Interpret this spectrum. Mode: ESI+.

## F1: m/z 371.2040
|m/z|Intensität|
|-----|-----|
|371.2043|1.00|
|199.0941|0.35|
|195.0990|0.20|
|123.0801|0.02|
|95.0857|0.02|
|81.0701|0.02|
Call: Ion C17H32NaO7+, likely [M+Na]+ of C17H32O7; structure open. Confidence 0.92. tR 4.3 min.
Peak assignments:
81.0701 C6H9+
95.0857 C7H11+
123.0801 C8H11O+
195.0990 C9H16NaO3+ (loss of C8H16O4)
199.0941 C8H16NaO4+ (loss of C9H16O3)
371.2043 C17H32NaO7+ (precursor)

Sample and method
Source given for the study: environmental samples
Instrument: Q Exactive
Method: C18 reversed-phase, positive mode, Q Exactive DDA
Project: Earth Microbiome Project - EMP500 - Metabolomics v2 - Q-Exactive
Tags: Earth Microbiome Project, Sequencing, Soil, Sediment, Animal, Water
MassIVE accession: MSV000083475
